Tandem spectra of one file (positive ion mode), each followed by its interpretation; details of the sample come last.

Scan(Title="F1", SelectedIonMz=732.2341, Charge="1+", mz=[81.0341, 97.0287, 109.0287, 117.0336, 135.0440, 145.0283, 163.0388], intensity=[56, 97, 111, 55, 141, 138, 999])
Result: C31H42NO19+; most likely C31H38O19 as [M+NH4]+. No structure assigned. Class: Carboxylic acids and derivatives. Energy setting: 27.5.
Peaks:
m/z 163.0388 C9H7O3+
m/z 145.0283 C9H5O2+
m/z 135.0440 C8H7O2+
m/z 117.0336 C8H5O+
m/z 109.0287 C6H5O2+
m/z 97.0287 C5H5O2+
m/z 81.0341 C5H5O+

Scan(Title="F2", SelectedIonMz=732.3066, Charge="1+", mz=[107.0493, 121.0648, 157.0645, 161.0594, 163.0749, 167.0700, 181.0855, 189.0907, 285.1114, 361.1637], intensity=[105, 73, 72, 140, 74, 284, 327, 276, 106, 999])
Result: C33H50NO17+; most likely C33H46O17 as [M+NH4]+. No structure assigned. Energy setting: 27.5.
Peaks:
m/z 361.1637 C20H25O6+
m/z 285.1114 C17H17O4+
m/z 189.0907 C12H13O2+
m/z 181.0855 C10H13O3+
m/z 167.0700 C9H11O3+
m/z 163.0749 C10H11O2+
m/z 161.0594 C10H9O2+
m/z 157.0645 C11H9O+
m/z 121.0648 C8H9O+
m/z 107.0493 C7H7O+

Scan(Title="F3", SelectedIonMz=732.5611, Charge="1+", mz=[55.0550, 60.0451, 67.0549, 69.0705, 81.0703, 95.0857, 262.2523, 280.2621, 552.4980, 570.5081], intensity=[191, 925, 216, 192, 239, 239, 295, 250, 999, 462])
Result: C40H78NO10+; most likely C40H77NO10 as [M+H]+. No structure assigned. Class: Sphingolipids. Energy setting: 27.5.
Peaks:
m/z 570.5081 C34H68NO5+
m/z 552.4980 C34H66NO4+
m/z 262.2523 C18H32N+
m/z 95.0857 C7H11+
m/z 81.0703 C6H9+
m/z 69.0705 C5H9+
m/z 67.0549 C5H7+
m/z 60.0451 C2H6NO+
m/z 55.0550 C4H7+

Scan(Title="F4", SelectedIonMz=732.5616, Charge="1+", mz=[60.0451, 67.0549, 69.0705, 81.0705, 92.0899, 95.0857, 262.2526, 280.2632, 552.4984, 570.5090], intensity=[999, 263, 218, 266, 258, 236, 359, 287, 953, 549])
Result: C40H78NO10+; most likely C40H77NO10 as [M+H]+. No structure assigned. Energy setting: 27.5.
Peaks:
m/z 570.5090 C34H68NO5+
m/z 552.4984 C34H66NO4+
m/z 280.2632 C18H34NO+
m/z 262.2526 C18H32N+
m/z 95.0857 C7H11+
m/z 81.0705 C6H9+
m/z 69.0705 C5H9+
m/z 67.0549 C5H7+
m/z 60.0451 C2H6NO+

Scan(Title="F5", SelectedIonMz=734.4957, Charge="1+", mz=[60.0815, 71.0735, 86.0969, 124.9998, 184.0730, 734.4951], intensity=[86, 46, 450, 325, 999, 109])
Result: C38H73NO10P+; most likely C38H72NO10P as [M+H]+. No structure assigned. Class: Glycerophospholipids. Energy setting: 27.5.
Peaks:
m/z 734.4951 C38H73NO10P+ (precursor)
m/z 184.0730 C5H15NO4P+
m/z 124.9998 C2H6O4P+
m/z 86.0969 C5H12N+
m/z 60.0815 C3H10N+

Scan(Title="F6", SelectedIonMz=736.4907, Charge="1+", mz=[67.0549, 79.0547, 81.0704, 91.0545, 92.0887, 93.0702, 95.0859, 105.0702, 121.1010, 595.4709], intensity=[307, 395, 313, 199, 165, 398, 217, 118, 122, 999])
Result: [M+H]+ of PE 36:6, C41H70NO8P (rule-based lipid annotation). Energy setting: 27.5.
Peaks:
m/z 121.1010 C9H13+
m/z 105.0702 C8H9+
m/z 95.0859 C7H11+
m/z 93.0702 C7H9+
m/z 91.0545 C7H7+
m/z 81.0704 C6H9+
m/z 79.0547 C6H7+
m/z 67.0549 C5H7+

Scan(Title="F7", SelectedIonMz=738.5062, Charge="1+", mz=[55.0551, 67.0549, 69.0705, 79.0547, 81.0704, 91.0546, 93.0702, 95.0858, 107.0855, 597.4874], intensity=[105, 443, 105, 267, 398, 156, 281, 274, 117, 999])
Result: [M+H]+ of PE 36:5, C41H72NO8P (rule-based lipid annotation). Sum composition; the individual chains are not resolved. Energy setting: 27.5.
Peaks:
m/z 597.4874 C39H65O4+
m/z 107.0855 C8H11+
m/z 95.0858 C7H11+
m/z 93.0702 C7H9+
m/z 91.0546 C7H7+
m/z 81.0704 C6H9+
m/z 79.0547 C6H7+
m/z 69.0705 C5H9+
m/z 67.0549 C5H7+
m/z 55.0551 C4H7+

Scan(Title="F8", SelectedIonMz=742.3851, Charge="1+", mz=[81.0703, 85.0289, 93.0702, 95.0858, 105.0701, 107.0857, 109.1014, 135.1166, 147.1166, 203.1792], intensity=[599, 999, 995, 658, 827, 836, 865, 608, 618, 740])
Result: C33H60NO17+; most likely C33H56O17 as [M+NH4]+. No structure assigned. Energy setting: 27.5.
Peaks:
m/z 203.1792 C15H23+
m/z 147.1166 C11H15+
m/z 135.1166 C10H15+
m/z 109.1014 C8H13+
m/z 107.0857 C8H11+
m/z 105.0701 C8H9+
m/z 95.0858 C7H11+
m/z 93.0702 C7H9+
m/z 85.0289 C4H5O2+
m/z 81.0703 C6H9+

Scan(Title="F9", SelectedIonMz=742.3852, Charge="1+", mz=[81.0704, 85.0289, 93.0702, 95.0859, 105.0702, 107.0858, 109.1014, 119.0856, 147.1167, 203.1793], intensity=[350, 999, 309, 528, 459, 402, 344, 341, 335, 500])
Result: C33H60NO17+; most likely C33H56O17 as [M+NH4]+. No structure assigned. Energy setting: 27.5.
Peaks:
m/z 203.1793 C15H23+
m/z 147.1167 C11H15+
m/z 119.0856 C9H11+
m/z 109.1014 C8H13+
m/z 107.0858 C8H11+
m/z 105.0702 C8H9+
m/z 95.0859 C7H11+
m/z 93.0702 C7H9+
m/z 85.0289 C4H5O2+
m/z 81.0704 C6H9+

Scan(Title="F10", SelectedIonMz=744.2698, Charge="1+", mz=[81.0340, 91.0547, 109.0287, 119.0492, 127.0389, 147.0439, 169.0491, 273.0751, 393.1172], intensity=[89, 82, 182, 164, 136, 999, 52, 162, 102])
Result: C33H46NO18+; most likely C33H42O18 as [M+NH4]+. No structure assigned. Energy setting: 27.5.
Peaks:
m/z 393.1172 C19H21O9+
m/z 273.0751 C15H13O5+
m/z 169.0491 C8H9O4+
m/z 147.0439 C9H7O2+
m/z 127.0389 C6H7O3+
m/z 119.0492 C8H7O+
m/z 109.0287 C6H5O2+
m/z 91.0547 C7H7+
m/z 81.0340 C5H5O+

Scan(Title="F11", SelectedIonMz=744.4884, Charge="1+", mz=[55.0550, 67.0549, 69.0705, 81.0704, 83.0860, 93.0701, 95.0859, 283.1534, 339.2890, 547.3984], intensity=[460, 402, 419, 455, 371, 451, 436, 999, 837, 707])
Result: C39H70NO12+; most likely C39H66O12 as [M+NH4]+. No structure assigned. Energy setting: 27.5.
Peaks:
m/z 547.3984 C33H55O6+
m/z 339.2890 C21H39O3+
m/z 283.1534 C15H23O5+
m/z 95.0859 C7H11+
m/z 93.0701 C7H9+
m/z 83.0860 C6H11+
m/z 81.0704 C6H9+
m/z 69.0705 C5H9+
m/z 67.0549 C5H7+
m/z 55.0550 C4H7+

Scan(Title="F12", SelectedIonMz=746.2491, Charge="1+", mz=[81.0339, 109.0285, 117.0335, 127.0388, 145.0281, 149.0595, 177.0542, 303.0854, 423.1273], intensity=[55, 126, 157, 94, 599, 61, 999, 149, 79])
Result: C32H44NO19+; most likely C32H40O19 as [M+NH4]+. No structure assigned. Energy setting: 27.5.
Structure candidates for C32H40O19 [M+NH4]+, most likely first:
COc1cc(C=CC(=O)OC2C(OC(C)=O)C(CO)OC2(COC(C)=O)OC2OC(COC(C)=O)C(OC(C)=O)C(OC(C)=O)C2O)ccc1O (in silico) 0.06
COc1cc(C=CC(=O)OC2C(O)C(COC(C)=O)OC2(COC(C)=O)OC2OC(COC(C)=O)C(OC(C)=O)C(O)C2OC(C)=O)ccc1O (in silico) 0.04
COc1cc(C=CC(=O)OC2C(O)C(COC(C)=O)OC2(COC(C)=O)OC2OC(COC(C)=O)C(OC(C)=O)C(OC(C)=O)C2O)ccc1O (in silico) 0.03
not listed 0.87
Peaks:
m/z 177.0542 C10H9O3+
m/z 149.0595 C9H9O2+
m/z 145.0281 C9H5O2+
m/z 127.0388 C6H7O3+
m/z 117.0335 C8H5O+
m/z 109.0285 C6H5O2+
m/z 81.0339 C5H5O+

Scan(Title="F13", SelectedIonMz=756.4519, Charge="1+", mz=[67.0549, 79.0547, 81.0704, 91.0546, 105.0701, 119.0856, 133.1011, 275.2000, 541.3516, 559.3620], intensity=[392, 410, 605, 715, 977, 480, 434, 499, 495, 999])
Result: C39H66NO13+; most likely C39H62O13 as [M+NH4]+. No structure assigned. Energy setting: 27.5.
Peaks:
m/z 559.3620 C33H51O7+
m/z 275.2000 C18H27O2+
m/z 133.1011 C10H13+
m/z 119.0856 C9H11+
m/z 105.0701 C8H9+
m/z 91.0546 C7H7+
m/z 81.0704 C6H9+
m/z 79.0547 C6H7+
m/z 67.0549 C5H7+

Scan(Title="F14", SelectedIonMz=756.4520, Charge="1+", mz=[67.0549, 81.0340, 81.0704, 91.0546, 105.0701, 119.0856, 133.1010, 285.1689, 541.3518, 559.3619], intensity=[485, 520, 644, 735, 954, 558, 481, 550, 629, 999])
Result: C39H66NO13+; most likely C39H62O13 as [M+NH4]+. No structure assigned. Energy setting: 27.5.
Peaks:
m/z 559.3619 C33H51O7+
m/z 285.1689 C15H25O5+
m/z 133.1010 C10H13+
m/z 119.0856 C9H11+
m/z 105.0701 C8H9+
m/z 91.0546 C7H7+
m/z 81.0704 C6H9+
m/z 81.0340 C5H5O+
m/z 67.0549 C5H7+

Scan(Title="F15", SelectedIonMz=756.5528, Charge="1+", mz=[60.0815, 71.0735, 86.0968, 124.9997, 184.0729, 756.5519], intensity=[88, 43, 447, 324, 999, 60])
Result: Fragments are those of a phosphatidylcholine. Mass fits PC 34:3, C42H78NO8P, as [M+H]+. Energy setting: 27.5.
Peaks:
m/z 756.5519 C42H79NO8P+ (precursor)
m/z 184.0729 C5H15NO4P+
m/z 124.9997 C2H6O4P+
m/z 86.0968 C5H12N+
m/z 60.0815 C3H10N+

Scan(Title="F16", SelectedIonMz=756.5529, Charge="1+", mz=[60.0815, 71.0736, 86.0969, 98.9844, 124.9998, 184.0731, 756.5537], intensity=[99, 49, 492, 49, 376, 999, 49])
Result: [M+H]+ of PC 34:3, C42H78NO8P (rule-based lipid annotation). Energy setting: 27.5.
Peaks:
m/z 756.5537 C42H79NO8P+ (precursor)
m/z 184.0731 C5H15NO4P+
m/z 124.9998 C2H6O4P+
m/z 98.9844 H4O4P+
m/z 86.0969 C5H12N+
m/z 60.0815 C3H10N+

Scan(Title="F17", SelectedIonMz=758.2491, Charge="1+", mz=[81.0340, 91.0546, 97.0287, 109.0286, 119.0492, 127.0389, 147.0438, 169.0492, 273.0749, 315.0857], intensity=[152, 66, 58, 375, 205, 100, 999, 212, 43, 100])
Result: C33H44NO19+; most likely C33H40O19 as [M+NH4]+. No structure assigned. Energy setting: 27.5.
Peaks:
m/z 315.0857 C17H15O6+
m/z 169.0492 C8H9O4+
m/z 147.0438 C9H7O2+
m/z 127.0389 C6H7O3+
m/z 119.0492 C8H7O+
m/z 109.0286 C6H5O2+
m/z 97.0287 C5H5O2+
m/z 91.0546 C7H7+
m/z 81.0340 C5H5O+

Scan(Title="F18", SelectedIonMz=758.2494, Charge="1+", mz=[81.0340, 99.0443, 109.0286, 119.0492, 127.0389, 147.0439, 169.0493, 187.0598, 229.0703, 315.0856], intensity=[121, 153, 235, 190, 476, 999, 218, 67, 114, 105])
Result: C33H44NO19+; most likely C33H40O19 as [M+NH4]+. No structure assigned. Energy setting: 27.5.
Peaks:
m/z 315.0856 C17H15O6+
m/z 229.0703 C10H13O6+
m/z 187.0598 C8H11O5+
m/z 169.0493 C8H9O4+
m/z 147.0439 C9H7O2+
m/z 127.0389 C6H7O3+
m/z 119.0492 C8H7O+
m/z 109.0286 C6H5O2+
m/z 99.0443 C5H7O2+
m/z 81.0340 C5H5O+

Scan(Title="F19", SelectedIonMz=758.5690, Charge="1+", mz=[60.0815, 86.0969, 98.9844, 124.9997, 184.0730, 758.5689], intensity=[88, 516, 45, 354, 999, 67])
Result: phosphatidylcholine; PC 34:2; C42H80NO8P; [M+H]+. Energy setting: 27.5.
Peaks:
m/z 758.5689 C42H81NO8P+ (precursor)
m/z 184.0730 C5H15NO4P+
m/z 124.9997 C2H6O4P+
m/z 98.9844 H4O4P+
m/z 86.0969 C5H12N+
m/z 60.0815 C3H10N+

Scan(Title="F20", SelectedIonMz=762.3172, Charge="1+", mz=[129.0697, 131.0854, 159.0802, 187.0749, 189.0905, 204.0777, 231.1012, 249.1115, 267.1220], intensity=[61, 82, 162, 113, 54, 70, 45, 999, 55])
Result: C34H52NO18+; most likely C34H48O18 as [M+NH4]+. No structure assigned. Class: Lignan glycosides. Energy setting: 27.5.
Peaks:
m/z 267.1220 C14H19O5+
m/z 249.1115 C14H17O4+
m/z 231.1012 C14H15O3+
m/z 189.0905 C12H13O2+
m/z 187.0749 C12H11O2+
m/z 159.0802 C11H11O+
m/z 131.0854 C10H11+
m/z 129.0697 C10H9+

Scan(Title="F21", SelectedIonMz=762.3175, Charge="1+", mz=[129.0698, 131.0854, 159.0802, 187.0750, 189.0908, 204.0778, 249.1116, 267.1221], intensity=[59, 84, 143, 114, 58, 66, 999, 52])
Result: C34H52NO18+; most likely C34H48O18 as [M+NH4]+. No structure assigned. Energy setting: 27.5.
Peaks:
m/z 267.1221 C14H19O5+
m/z 249.1116 C14H17O4+
m/z 189.0908 C12H13O2+
m/z 187.0750 C12H11O2+
m/z 159.0802 C11H11O+
m/z 131.0854 C10H11+
m/z 129.0698 C10H9+

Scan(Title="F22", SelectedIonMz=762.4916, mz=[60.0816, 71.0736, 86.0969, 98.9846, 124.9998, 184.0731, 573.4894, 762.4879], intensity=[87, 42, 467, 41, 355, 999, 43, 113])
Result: No annotation. Energy setting: 27.5.

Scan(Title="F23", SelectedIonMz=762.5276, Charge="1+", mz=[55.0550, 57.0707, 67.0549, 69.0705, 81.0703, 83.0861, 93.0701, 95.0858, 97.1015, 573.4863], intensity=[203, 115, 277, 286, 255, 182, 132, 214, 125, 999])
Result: PG 34:3, C40H73O10P, [M+NH4]+; phosphatidylglycerol (or its isomer BMP) by its class-specific fragments. Energy setting: 27.5.
Peaks:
m/z 573.4863 C37H65O4+
m/z 97.1015 C7H13+
m/z 95.0858 C7H11+
m/z 93.0701 C7H9+
m/z 83.0861 C6H11+
m/z 81.0703 C6H9+
m/z 69.0705 C5H9+
m/z 67.0549 C5H7+
m/z 57.0707 C4H9+
m/z 55.0550 C4H7+

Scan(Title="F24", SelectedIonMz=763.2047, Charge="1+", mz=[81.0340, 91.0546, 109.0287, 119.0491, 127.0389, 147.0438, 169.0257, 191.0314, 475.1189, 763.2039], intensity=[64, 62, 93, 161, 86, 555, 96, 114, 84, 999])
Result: C33H40NaO19+; most likely C33H40O19 as [M+Na]+. No structure assigned. Energy setting: 27.5.
Peaks:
m/z 763.2039 C33H40NaO19+ (precursor)
m/z 191.0314 C8H8NaO4+
m/z 169.0257 C9H6NaO2+
m/z 147.0438 C9H7O2+
m/z 127.0389 C6H7O3+
m/z 119.0491 C8H7O+
m/z 109.0287 C6H5O2+
m/z 91.0546 C7H7+
m/z 81.0340 C5H5O+

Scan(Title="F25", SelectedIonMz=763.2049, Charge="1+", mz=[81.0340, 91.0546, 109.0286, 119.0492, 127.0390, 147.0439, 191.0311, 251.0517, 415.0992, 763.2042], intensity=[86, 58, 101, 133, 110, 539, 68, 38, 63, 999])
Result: C33H40NaO19+; most likely C33H40O19 as [M+Na]+. No structure assigned. Class: Carboxylic acids and derivatives. Energy setting: 27.5.
Peaks:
m/z 763.2042 C33H40NaO19+ (precursor)
m/z 415.0992 C19H20NaO9+
m/z 191.0311 C8H8NaO4+
m/z 147.0439 C9H7O2+
m/z 127.0390 C6H7O3+
m/z 119.0492 C8H7O+
m/z 109.0286 C6H5O2+
m/z 91.0546 C7H7+
m/z 81.0340 C5H5O+

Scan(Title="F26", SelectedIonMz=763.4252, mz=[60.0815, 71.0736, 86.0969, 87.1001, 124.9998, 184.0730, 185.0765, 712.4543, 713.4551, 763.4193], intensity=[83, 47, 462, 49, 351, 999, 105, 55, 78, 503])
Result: Unknown. Energy setting: 27.5.

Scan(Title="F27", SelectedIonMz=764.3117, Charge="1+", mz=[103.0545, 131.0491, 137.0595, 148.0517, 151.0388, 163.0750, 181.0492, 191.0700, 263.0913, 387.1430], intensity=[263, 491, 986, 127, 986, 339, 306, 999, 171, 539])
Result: C37H50NO16+; most likely C37H46O16 as [M+NH4]+. No structure assigned. Energy setting: 27.5.
Peaks:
m/z 387.1430 C21H23O7+
m/z 263.0913 C14H15O5+
m/z 191.0700 C11H11O3+
m/z 181.0492 C9H9O4+
m/z 163.0750 C10H11O2+
m/z 151.0388 C8H7O3+
m/z 148.0517 C9H8O2+•
m/z 137.0595 C8H9O2+
m/z 131.0491 C9H7O+
m/z 103.0545 C8H7+

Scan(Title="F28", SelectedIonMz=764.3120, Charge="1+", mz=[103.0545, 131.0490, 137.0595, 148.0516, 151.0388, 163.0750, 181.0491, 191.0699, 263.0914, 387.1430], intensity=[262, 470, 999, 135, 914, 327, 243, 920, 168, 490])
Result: C37H50NO16+; most likely C37H46O16 as [M+NH4]+. No structure assigned. Energy setting: 27.5.
Peaks:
m/z 387.1430 C21H23O7+
m/z 263.0914 C14H15O5+
m/z 191.0699 C11H11O3+
m/z 181.0491 C9H9O4+
m/z 163.0750 C10H11O2+
m/z 151.0388 C8H7O3+
m/z 148.0516 C9H8O2+•
m/z 137.0595 C8H9O2+
m/z 131.0490 C9H7O+
m/z 103.0545 C8H7+

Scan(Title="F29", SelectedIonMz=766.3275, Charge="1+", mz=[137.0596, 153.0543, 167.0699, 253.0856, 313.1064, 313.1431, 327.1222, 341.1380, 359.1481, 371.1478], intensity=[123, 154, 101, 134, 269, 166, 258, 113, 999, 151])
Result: C37H52NO16+; most likely C37H48O16 as [M+NH4]+. No structure assigned. Energy setting: 27.5.
Peaks:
m/z 359.1481 C20H23O6+
m/z 341.1380 C20H21O5+
m/z 327.1222 C19H19O5+
m/z 313.1431 C19H21O4+
m/z 313.1064 C18H17O5+
m/z 253.0856 C16H13O3+
m/z 167.0699 C9H11O3+
m/z 153.0543 C8H9O3+
m/z 137.0596 C8H9O2+

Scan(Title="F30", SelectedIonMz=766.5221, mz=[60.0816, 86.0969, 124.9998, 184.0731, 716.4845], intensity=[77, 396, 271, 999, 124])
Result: Unknown. Energy setting: 27.5.

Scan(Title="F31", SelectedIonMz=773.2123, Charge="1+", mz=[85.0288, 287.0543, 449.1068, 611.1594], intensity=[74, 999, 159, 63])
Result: Ion formula C33H41O21+; adduct and structure open. Class: Flavonoids. Energy setting: 27.5.
Peaks:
m/z 611.1594 C27H31O16+
m/z 449.1068 C21H21O11+
m/z 287.0543 C15H11O6+
m/z 85.0288 C4H5O2+

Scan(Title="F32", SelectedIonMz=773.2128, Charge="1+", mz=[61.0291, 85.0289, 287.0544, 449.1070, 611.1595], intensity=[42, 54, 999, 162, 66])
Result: Ion formula C33H41O21+; adduct and structure open. Energy setting: 27.5.
Peaks:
m/z 611.1595 C27H31O16+
m/z 449.1070 C21H21O11+
m/z 287.0544 C15H11O6+
m/z 85.0289 C4H5O2+
m/z 61.0291 C2H5O2+

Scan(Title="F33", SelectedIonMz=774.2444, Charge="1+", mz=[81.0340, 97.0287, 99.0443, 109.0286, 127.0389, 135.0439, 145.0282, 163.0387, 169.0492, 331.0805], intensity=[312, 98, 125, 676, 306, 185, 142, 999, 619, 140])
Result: C33H44NO20+; most likely C33H40O20 as [M+NH4]+. No structure assigned. Energy setting: 27.5.
Structure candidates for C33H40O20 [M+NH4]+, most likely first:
CC(=O)OCC1OC(OC2(COC(C)=O)OC(COC(C)=O)C(OC(C)=O)C2OC(=O)C=Cc2ccc(O)c(O)c2)C(OC(C)=O)C(O)C1OC(C)=O (in silico) 0.05
CC(=O)OCC1OC(OC2(COC(C)=O)OC(COC(C)=O)C(OC(C)=O)C2OC(=O)C=Cc2ccc(O)c(O)c2)C(O)C(OC(C)=O)C1OC(C)=O (in silico) 0.05
not listed 0.90
Peaks:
m/z 331.0805 C17H15O7+
m/z 169.0492 C8H9O4+
m/z 163.0387 C9H7O3+
m/z 145.0282 C9H5O2+
m/z 135.0439 C8H7O2+
m/z 127.0389 C6H7O3+
m/z 109.0286 C6H5O2+
m/z 99.0443 C5H7O2+
m/z 97.0287 C5H5O2+
m/z 81.0340 C5H5O+

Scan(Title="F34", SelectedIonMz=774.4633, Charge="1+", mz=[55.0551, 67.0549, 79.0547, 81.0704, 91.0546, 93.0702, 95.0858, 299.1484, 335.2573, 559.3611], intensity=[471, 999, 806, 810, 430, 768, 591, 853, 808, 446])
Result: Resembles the [M+NH4]+ spectrum of 3-Ara-28-Glc-Bayogenin (CC1(C)CCC2(C(=O)OC3OC(CO)C(O)C(O)C3O)CCC3(C)C(=CCC4C5(C)CC(O)C(OC6OCC(O)C(O)C6O)C(C)(CO)C5CCC43C)C2C1, m/z 800.4791); the precursor differs by -C2H2. So [M+NH4]+ of C39H64O14. The formula is firmer than the structure. Energy setting: 27.5.
Peaks:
m/z 95.0858 C7H11+
m/z 93.0702 C7H9+
m/z 91.0546 C7H7+
m/z 81.0704 C6H9+
m/z 79.0547 C6H7+
m/z 67.0549 C5H7+
m/z 55.0551 C4H7+

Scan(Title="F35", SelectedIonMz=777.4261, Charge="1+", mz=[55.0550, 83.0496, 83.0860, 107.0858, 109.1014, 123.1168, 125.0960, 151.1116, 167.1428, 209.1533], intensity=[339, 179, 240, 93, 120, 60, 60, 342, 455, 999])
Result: Ion formula C38H65O16+; adduct and structure open. Energy setting: 27.5.
Peaks:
m/z 209.1533 C13H21O2+
m/z 167.1428 C11H19O+
m/z 151.1116 C10H15O+
m/z 125.0960 C8H13O+
m/z 123.1168 C9H15+
m/z 109.1014 C8H13+
m/z 107.0858 C8H11+
m/z 83.0860 C6H11+
m/z 83.0496 C5H7O+
m/z 55.0550 C4H7+

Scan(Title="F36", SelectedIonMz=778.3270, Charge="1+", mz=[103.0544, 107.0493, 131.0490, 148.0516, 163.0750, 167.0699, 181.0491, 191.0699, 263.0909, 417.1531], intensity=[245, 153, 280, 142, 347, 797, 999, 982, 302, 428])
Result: Ion formula C38H52NO16+; adduct and structure open. Energy setting: 27.5.
Peaks:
m/z 417.1531 C32H19N+•
m/z 263.0909 C14H15O5+
m/z 191.0699 C11H11O3+
m/z 181.0491 C9H9O4+
m/z 167.0699 C9H11O3+
m/z 163.0750 C10H11O2+
m/z 148.0516 C9H8O2+•
m/z 131.0490 C9H7O+
m/z 107.0493 C7H7O+
m/z 103.0544 C8H7+

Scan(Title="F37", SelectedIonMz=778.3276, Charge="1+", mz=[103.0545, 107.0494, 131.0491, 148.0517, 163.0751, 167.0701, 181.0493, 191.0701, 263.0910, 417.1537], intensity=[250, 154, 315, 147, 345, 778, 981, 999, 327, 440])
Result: C38H52NO16+; most likely C38H48O16 as [M+NH4]+. No structure assigned. Class: Lignan glycosides. Energy setting: 27.5.
Peaks:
m/z 417.1537 C22H25O8+
m/z 263.0910 C14H15O5+
m/z 191.0701 C11H11O3+
m/z 181.0493 C9H9O4+
m/z 167.0701 C9H11O3+
m/z 163.0751 C10H11O2+
m/z 148.0517 C9H8O2+•
m/z 131.0491 C9H7O+
m/z 107.0494 C7H7O+
m/z 103.0545 C8H7+

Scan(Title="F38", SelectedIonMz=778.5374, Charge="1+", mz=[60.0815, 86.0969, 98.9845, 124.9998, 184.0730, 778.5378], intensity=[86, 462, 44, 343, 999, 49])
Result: PC 36:6, C44H76NO8P, [M+H]+; phosphatidylcholine by its class-specific fragments. Energy setting: 27.5.
Peaks:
m/z 778.5378 C44H77NO8P+ (precursor)
m/z 184.0730 C5H15NO4P+
m/z 124.9998 C2H6O4P+
m/z 98.9845 H4O4P+
m/z 86.0969 C5H12N+
m/z 60.0815 C3H10N+

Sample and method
Species named by the depositors: Prunus persica
Mass spectrometer: Q Exactive
Data set: Reference metabolome of Prunus persica, several tissues, redundant spectra removed
